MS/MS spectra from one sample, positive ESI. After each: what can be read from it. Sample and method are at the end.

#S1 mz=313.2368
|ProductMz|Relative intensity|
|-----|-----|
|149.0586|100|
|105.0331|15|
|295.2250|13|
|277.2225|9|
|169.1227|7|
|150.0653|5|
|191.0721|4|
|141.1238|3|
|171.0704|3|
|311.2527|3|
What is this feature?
Composition C18H33O4+; not identified further. (p = 0.92). RT 264 s.

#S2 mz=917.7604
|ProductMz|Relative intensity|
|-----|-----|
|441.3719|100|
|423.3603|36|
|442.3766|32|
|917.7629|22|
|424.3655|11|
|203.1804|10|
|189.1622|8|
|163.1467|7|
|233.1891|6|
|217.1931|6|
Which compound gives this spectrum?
Composition C60H101O6+; not identified further. Class: Prenol lipids. (p = 0.97). RT 389 s.

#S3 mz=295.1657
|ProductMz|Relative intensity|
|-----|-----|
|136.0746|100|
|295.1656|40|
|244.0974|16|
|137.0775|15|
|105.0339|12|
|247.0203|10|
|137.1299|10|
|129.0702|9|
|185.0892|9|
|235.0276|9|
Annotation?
C15H23N2O4+; most likely C15H22N2O4 as [M+H]+. No structure assigned. Class: Carboxylic acids and derivatives. (p = 0.91). RT 112 s.

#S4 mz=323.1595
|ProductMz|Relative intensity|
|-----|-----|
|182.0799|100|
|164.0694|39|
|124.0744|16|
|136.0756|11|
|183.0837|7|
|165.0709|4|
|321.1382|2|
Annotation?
Best ion formula, uncertain: C16H23N2O5+. (p = 0.51). RT 157 s.

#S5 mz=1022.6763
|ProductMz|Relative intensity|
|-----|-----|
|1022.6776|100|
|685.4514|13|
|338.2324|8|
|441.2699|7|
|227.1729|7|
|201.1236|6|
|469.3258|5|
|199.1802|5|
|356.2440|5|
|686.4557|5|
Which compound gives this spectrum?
Level 3: C52H91N7O13 | [M+H]+ | Surfactin B or isomer | CC(C)CCCCCCCCC1CC(=O)NC(CCC(=O)O)C(=O)NC(CC(C)C)C(=O)NC(CC(C)C)C(=O)NC(C(C)C)C(=O)NC(CC(=O)O)C(=O)NC(CC(C)C)C(=O)NC(CC(C)C)C(=O)O1 The spectrum does not place double bonds or branches. Class: Organic acids and derivatives / Peptidomimetics. RT 448 s.

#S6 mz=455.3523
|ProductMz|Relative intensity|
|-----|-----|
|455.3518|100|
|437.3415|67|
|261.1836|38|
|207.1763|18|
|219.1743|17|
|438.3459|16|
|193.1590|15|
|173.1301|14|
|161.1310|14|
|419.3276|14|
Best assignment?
Composition C30H47O3+; not identified further. Class: Prenol lipids. (p = 1.00). RT 330 s.

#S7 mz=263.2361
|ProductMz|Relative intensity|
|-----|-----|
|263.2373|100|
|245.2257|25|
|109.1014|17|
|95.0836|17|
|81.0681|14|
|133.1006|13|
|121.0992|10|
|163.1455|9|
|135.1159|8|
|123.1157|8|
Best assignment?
Composition C18H31O+; not identified further. Class: Fatty Acyls. May be an in-source fragment. (p = 1.00). RT 434 s.

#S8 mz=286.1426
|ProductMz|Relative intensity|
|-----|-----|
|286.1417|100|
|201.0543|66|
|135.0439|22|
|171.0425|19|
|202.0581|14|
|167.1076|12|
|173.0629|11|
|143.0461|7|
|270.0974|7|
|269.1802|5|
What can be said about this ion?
Composition C17H20NO3+; not identified further. Class: Benzodioxoles. (p = 1.00). RT 289 s.

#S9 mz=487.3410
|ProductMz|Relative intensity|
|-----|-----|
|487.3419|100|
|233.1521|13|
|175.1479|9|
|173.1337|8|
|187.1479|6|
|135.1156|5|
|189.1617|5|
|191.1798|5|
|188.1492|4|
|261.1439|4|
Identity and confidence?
C30H47O5+; most likely C30H46O5 as [M+H]+. No structure assigned. Class: Prenol lipids. (p = 0.94). RT 311 s.

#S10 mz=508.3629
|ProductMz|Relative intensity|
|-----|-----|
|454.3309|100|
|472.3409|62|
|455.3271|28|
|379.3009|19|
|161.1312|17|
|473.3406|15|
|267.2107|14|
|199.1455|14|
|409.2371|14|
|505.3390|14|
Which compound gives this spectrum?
C29H50NO6+; most likely C29H49NO6 as [M+H]+. No structure assigned. Class: Steroids and steroid derivatives. (p = 0.92). RT 291 s.

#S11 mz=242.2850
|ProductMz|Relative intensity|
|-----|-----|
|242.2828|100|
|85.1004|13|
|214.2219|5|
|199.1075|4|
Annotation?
Composition C16H36N+; not identified further. (p = 0.92). RT 489 s.

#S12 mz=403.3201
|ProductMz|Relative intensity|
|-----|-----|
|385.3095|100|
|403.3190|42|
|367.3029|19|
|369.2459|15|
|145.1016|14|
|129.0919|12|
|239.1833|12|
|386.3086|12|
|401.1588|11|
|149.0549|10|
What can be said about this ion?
Composition C26H43O3+; not identified further. (p = 0.95). RT 265 s.

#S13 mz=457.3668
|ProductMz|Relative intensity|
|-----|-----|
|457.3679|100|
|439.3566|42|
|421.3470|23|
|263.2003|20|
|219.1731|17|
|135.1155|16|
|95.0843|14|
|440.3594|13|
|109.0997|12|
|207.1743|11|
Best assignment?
Composition C30H49O3+; not identified further. (p = 1.00). RT 338 s.

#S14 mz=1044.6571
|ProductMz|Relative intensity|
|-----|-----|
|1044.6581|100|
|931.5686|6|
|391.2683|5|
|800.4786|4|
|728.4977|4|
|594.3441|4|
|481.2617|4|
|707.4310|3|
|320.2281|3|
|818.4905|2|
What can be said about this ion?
Level 3: C52H91N7O13 | [M+Na]+ | Surfactin B or isomer | C1(=O)NC(CC(C)C)C(=O)NC(C(C)C)C(=O)NC(CC(=O)O)C(=O)NC(CC(C)C)C(=O)NC(CC(C)C)C(=O)OC(CCCCCCCCC(C)C)CC(=O)NC(CCC(=O)O)C(=O)NC1CC(C)C The spectrum does not place double bonds or branches. (Organic acids and derivatives / Peptidomimetics). RT 446 s.

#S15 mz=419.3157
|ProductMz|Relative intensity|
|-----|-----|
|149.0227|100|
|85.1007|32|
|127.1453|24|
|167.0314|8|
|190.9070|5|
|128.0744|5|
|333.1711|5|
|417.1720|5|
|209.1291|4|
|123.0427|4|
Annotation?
C26H43O4+; most likely C26H42O4 as [M+H]+. No structure assigned. Class: Benzene and substituted derivatives. (p = 0.90). RT 522 s.
Structure candidates for C26H42O4 [M+H]+, most likely first: 17% Diisononyl phthalate, CC(C)CCCCCCOC(=O)c1ccccc1C(=O)OCCCCCCC(C)C | 5% Octyl decyl phthalate, CCCCCCCCCCOC(=O)c1ccccc1C(=O)OCCCCCCCC | 4% Dinonyl phthalate, CCCCCCCCCOC(=O)c1ccccc1C(=O)OCCCCCCCCC | 4% Bis(3,5,5-trimethylhexyl) phthalate, CC(CCOC(=O)c1ccccc1C(=O)OCCC(C)CC(C)(C)C)CC(C)(C)C | 70% other

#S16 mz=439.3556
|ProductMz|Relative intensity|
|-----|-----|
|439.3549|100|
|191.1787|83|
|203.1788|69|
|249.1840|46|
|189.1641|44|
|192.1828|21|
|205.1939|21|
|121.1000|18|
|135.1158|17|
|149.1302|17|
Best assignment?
Composition C30H47O2+; not identified further. Class: Prenol lipids. (p = 1.00). RT 419 s.

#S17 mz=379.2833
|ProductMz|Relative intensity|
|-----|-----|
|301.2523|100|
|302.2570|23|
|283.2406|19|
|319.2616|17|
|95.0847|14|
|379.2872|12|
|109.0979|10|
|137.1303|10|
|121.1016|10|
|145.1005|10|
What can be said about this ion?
Composition C23H39O4+; not identified further. (p = 0.95). RT 355 s.

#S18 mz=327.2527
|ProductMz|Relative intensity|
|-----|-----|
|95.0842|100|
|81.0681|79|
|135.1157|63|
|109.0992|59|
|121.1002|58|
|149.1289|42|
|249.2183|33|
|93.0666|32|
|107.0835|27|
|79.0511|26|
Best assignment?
Composition C19H35O4+; not identified further. This ion alone may not settle the call. (p = 0.96). RT 343 s.

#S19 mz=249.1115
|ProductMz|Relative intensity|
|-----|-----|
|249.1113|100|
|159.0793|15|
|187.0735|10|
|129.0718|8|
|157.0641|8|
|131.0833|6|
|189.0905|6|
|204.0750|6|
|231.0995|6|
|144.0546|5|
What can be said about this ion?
Composition C14H17O4+; not identified further. (p = 1.00). RT 154 s.

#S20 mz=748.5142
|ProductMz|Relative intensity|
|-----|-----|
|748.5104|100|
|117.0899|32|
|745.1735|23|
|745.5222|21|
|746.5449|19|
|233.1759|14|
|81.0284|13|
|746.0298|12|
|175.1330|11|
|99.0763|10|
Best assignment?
Unassigned. RT 546 s.

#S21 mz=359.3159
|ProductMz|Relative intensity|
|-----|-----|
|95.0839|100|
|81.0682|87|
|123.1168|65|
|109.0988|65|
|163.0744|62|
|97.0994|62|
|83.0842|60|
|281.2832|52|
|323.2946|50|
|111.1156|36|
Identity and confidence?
C21H43O4+; most likely C21H42O4 as [M+H]+. No structure assigned. Class: Fatty Acyls. (p = 0.96). RT 450 s.
Structure candidates for C21H42O4 [M+H]+, most likely first: 15% CCCCCCCCCCCCCCCC(O)CC(O)COC(C)=O (in silico) | 85% other

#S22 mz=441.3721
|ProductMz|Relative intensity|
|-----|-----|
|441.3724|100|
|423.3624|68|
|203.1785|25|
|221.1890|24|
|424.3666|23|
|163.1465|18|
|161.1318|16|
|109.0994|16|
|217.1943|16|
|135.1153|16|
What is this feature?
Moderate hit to Soyaspongenol C, CC1(C)C=CC2(C)CCC3(C)C(=CCC4C5(C)CCC(O)C(C)(CO)C5CCC43C)C2C1; C30H48O2 as [M+H]+. The formula is firmer than the structure. Class: Lipids and lipid-like molecules > Prenol lipids. RT 386 s.

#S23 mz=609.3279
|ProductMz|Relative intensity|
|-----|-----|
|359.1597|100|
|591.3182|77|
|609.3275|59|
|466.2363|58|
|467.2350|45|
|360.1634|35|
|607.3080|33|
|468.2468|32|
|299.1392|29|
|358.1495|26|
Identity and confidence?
C33H45N4O7+; most likely C33H44N4O7 as [M+H]+. No structure assigned. Class: Tetrapyrroles and derivatives. (p = 0.95). RT 197 s.

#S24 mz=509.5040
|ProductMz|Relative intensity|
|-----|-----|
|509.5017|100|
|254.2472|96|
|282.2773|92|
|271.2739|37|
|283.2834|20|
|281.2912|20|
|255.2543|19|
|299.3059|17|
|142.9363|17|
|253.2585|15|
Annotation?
C32H65N2O2+; most likely C32H64N2O2 as [M+H]+. No structure assigned. Class: Fatty Acyls. (p = 0.92). RT 581 s.
Structure candidates for C32H64N2O2 [M+H]+, most likely first: 50% N-[2-(tetradecanoylamino)ethyl]hexadecanamide, CCCCCCCCCCCCCCCC(=O)NCCNC(=O)CCCCCCCCCCCCC | 50% other

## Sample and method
Source: Homo sapiens
Mass spectrometer: maXis
This injection: material: feces
Title: Danone fermentation study
MassIVE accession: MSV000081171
